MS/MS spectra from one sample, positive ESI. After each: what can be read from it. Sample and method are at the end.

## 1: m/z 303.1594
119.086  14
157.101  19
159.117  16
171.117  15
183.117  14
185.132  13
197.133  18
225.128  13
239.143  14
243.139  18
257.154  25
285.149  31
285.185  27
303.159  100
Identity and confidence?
Main product ions: 285.149 C18H21O3+, 257.154 C17H21O2+, 157.101 C12H13+. Composition C18H23O4+; not identified further. Estimated probability 1.00. Retention 478 s.

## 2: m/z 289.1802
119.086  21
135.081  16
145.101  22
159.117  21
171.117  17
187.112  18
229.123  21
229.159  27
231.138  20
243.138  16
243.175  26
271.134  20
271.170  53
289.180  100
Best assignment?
Composition C18H25O3+; not identified further. Estimated probability 0.99. Retention 479 s.

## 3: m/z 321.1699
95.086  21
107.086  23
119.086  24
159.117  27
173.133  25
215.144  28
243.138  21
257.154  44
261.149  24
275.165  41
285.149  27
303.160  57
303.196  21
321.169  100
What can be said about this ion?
Fragment formulas: 303.160 C18H23O4+, 285.149 C18H21O3+, 275.165 C17H23O3+, 257.154 C17H21O2+, 215.144 C15H19O+, 159.117 C12H15+. Composition C18H25O5+; not identified further. Estimated probability 1.00. Retention 479 s.

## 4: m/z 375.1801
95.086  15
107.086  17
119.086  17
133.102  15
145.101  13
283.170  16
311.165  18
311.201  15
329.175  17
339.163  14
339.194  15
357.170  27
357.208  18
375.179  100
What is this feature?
Fragments: 357.170 C21H25O5+, 329.175 C20H25O4+, 311.165 C20H23O3+. Composition C21H27O6+; not identified further. Estimated probability 1.00. Retention 480 s.

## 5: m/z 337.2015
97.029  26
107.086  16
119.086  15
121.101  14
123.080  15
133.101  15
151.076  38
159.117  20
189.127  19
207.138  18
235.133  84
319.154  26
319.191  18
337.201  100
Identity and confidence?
Assigned ions: 235.133 C14H19O3+, 151.076 C9H11O2+. Composition C19H29O5+; not identified further. Estimated probability 1.00. Retention 480 s.

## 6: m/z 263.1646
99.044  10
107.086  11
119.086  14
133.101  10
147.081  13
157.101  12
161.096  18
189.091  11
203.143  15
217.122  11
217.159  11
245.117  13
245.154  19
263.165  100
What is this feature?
Composition C16H23O3+; not identified further. Estimated probability 1.00. Retention 480 s.

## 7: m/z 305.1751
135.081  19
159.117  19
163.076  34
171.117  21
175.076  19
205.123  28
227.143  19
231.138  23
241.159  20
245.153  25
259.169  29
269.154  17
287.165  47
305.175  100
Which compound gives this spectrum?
Main product ions: 287.165 C18H23O3+, 259.169 C17H23O2+, 163.076 C10H11O2+. Composition C18H25O4+; not identified further. Estimated probability 1.00. Retention 481 s.

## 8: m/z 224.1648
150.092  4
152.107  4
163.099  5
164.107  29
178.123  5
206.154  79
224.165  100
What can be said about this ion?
Peaks explained: 206.154 C13H20NO+, 178.123 C11H16NO+, 164.107 C10H14NO+, 152.107 C9H14NO+, 150.092 C9H12NO+. Likely formula C13H21NO2 ([M+H]+, ion C13H22NO2+). Estimated probability 0.86. Retention 481 s.

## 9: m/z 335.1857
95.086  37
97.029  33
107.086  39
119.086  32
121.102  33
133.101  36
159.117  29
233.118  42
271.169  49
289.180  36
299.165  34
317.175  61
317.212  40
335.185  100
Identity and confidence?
Fragments: 317.175 C19H25O4+, 289.180 C18H25O3+, 271.169 C18H23O2+, 233.118 C14H17O3+, 107.086 C8H11+, 95.086 C7H11+. Composition C19H27O5+; not identified further. Estimated probability 1.00. Retention 482 s.

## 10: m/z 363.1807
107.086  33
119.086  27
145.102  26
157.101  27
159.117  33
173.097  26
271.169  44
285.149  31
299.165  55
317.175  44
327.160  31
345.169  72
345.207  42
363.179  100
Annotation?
Likely formula C20H26O6 ([M+H]+, ion C20H27O6+). Estimated probability 0.91. Retention 482 s.

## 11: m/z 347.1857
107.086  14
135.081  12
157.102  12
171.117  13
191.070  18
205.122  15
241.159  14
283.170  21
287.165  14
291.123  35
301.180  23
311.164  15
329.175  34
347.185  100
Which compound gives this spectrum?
Peaks explained: 329.175 C20H25O4+, 301.180 C19H25O3+, 291.123 C16H19O5+, 283.170 C19H23O2+. Composition C20H27O5+; not identified further. Estimated probability 1.00. Retention 483 s.

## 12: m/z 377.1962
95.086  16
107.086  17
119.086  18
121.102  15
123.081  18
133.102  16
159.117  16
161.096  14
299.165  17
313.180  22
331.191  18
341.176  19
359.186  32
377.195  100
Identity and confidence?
Composition C21H29O6+; not identified further. Estimated probability 1.00. Retention 484 s.

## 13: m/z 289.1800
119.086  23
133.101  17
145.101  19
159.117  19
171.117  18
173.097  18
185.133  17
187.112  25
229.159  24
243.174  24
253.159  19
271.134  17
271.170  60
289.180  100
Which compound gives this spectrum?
Peaks explained: 271.170 C18H23O2+, 187.112 C13H15O+. Composition C18H25O3+; not identified further. Estimated probability 1.00. Retention 484 s.

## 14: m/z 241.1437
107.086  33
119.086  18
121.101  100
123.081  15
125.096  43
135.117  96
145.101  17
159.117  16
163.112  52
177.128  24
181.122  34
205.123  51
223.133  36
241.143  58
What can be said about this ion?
Likely formula C13H20O4 ([M+H]+, ion C13H21O4+). Estimated probability 0.96. Retention 485 s.

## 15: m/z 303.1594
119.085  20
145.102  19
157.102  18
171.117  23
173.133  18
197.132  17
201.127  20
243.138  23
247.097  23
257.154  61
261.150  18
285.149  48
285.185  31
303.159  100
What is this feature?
Peaks explained: 285.149 C18H21O3+, 257.154 C17H21O2+. Composition C18H23O4+; not identified further. Estimated probability 0.99. Retention 485 s.

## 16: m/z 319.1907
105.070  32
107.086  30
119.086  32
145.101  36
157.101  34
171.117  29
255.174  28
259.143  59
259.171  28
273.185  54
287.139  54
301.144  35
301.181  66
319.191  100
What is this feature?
Assigned ions: 301.181 C19H25O3+, 273.185 C18H25O2+, 157.101 C12H13+. Composition C19H27O4+; not identified further. Estimated probability 1.00. Retention 486 s.

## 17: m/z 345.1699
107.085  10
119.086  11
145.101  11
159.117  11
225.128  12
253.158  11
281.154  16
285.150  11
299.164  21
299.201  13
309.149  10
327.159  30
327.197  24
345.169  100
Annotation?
Main product ions: 327.159 C20H23O4+, 299.164 C19H23O3+. Composition C20H25O5+; not identified further. Estimated probability 1.00. Retention 486 s.

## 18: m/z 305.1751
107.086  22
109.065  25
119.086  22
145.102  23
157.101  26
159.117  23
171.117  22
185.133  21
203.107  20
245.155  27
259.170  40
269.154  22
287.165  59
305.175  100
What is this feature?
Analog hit: parthenolide | C=C1C(=O)OC2C1CCC(C)=CCCC1(C)OC21 | [M+H]+ | delta +56.0262 | +C3H4O. Formula C18H24O4, [M+H]+. The scaffold is a hypothesis. Retention 487 s.

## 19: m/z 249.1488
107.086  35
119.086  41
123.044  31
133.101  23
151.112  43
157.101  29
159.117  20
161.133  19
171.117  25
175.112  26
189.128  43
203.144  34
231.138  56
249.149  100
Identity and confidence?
Composition C15H21O3+; not identified further. Estimated probability 1.00. Retention 487 s.

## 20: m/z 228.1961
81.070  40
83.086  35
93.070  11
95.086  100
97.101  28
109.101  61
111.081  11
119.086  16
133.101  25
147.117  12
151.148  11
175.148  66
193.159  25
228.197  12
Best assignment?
Composition C13H26NO2+; not identified further. Estimated probability 1.00. Retention 488 s.

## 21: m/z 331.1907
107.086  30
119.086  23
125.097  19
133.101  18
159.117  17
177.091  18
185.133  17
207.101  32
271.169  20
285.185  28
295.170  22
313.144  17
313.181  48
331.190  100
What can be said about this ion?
Composition C20H27O4+; not identified further. Estimated probability 1.00. Retention 488 s.

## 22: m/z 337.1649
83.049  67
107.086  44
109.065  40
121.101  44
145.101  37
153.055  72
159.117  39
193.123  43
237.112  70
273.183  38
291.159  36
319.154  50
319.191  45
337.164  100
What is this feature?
Main product ions: 319.154 C18H23O5+, 237.112 C13H17O4+, 153.055 C8H9O3+, 83.049 C5H7O+. Composition C18H25O6+; not identified further. Estimated probability 0.98. Retention 489 s.

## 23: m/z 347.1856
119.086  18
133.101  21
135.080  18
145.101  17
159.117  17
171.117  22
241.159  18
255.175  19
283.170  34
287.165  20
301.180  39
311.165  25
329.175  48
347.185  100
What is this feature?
Fragments: 329.175 C20H25O4+, 311.165 C20H23O3+, 301.180 C19H25O3+, 283.170 C19H23O2+. Composition C20H27O5+; not identified further. Estimated probability 1.00. Retention 489 s.

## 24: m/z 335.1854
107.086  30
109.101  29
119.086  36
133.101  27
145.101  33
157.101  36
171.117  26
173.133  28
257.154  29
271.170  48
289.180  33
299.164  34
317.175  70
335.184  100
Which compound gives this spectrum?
Composition C19H27O5+; not identified further. Estimated probability 1.00. Retention 490 s.

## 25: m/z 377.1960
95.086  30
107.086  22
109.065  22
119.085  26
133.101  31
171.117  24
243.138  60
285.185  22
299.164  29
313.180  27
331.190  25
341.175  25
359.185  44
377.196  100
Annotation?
Composition C21H29O6+; not identified further. Estimated probability 1.00. Retention 491 s.

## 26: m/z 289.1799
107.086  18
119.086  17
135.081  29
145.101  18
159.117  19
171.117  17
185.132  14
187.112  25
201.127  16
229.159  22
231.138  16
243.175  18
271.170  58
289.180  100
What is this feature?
Fragment formulas: 271.170 C18H23O2+, 243.175 C17H23O+, 229.159 C16H21O+, 159.117 C12H15+, 135.081 C9H11O+, 107.086 C8H11+. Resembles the [M+H]+ spectrum of 3,8,12,16-tetramethyl-7,18-dioxatricyclo[13.3.0.06,8]octadeca-2,11,15-trien-17-one (CC1=CCCC2(C)OC2CCC(C)=CC2OC(=O)C(C)=C2CC1, m/z 317.2111); the precursor differs by -C2H4. So [M+H]+ of C18H24O3. The scaffold is a hypothesis. May be an in-source fragment of scan 24. Retention 491 s.

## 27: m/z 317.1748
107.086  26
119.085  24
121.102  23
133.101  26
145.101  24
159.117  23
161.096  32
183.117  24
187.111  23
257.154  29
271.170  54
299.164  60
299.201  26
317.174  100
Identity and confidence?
Fragment formulas: 299.164 C19H23O3+, 271.170 C18H23O2+. Composition C19H25O4+; not identified further. Estimated probability 1.00. Retention 492 s.

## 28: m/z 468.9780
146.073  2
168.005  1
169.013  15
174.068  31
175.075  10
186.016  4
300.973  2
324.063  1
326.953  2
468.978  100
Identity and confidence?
No annotation. Retention 492 s.

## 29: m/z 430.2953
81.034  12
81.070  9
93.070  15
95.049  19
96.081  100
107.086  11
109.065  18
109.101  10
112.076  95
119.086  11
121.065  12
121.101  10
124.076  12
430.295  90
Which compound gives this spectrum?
Composition C26H40NO4+; not identified further. Estimated probability 1.00. Retention 492 s.

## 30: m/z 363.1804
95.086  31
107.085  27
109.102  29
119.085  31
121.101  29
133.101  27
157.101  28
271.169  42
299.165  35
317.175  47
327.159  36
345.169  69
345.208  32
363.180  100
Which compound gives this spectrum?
Fragments: 345.169 C20H25O5+, 317.175 C19H25O4+. Likely formula C20H26O6 ([M+H]+, ion C20H27O6+). Estimated probability 0.91. Retention 493 s.

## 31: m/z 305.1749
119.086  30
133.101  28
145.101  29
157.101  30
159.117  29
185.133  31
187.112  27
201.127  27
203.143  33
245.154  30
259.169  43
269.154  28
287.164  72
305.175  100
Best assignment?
Assigned ions: 287.164 C18H23O3+, 259.169 C17H23O2+, 245.154 C16H21O2+, 203.143 C14H19O+, 185.133 C14H17+, 119.086 C9H11+. Composition C18H25O4+; not identified further. Estimated probability 1.00. Retention 493 s.

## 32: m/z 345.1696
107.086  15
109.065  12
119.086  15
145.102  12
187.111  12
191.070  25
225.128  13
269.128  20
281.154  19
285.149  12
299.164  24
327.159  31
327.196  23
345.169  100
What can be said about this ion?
Fragments: 327.159 C20H23O4+, 191.070 C11H11O3+. Composition C20H25O5+; not identified further. Estimated probability 1.00. Retention 494 s.

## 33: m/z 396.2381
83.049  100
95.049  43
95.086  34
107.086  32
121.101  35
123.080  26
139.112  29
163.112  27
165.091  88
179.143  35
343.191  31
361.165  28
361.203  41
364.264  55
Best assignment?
Composition C21H34NO6+; not identified further. Estimated probability 1.00. Retention 497 s.

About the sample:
Source given for the study: environmental samples
MS platform: Q Exactive
Study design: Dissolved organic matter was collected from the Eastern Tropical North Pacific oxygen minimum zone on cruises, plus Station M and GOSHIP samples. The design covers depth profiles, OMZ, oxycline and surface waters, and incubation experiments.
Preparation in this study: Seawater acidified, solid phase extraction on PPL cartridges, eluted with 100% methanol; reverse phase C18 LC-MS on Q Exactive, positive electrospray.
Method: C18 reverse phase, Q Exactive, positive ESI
Extract: solid phase extraction (PPL), methanol
Material: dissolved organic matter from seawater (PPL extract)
Study: Lab ETNP 2017 and 2018
Repository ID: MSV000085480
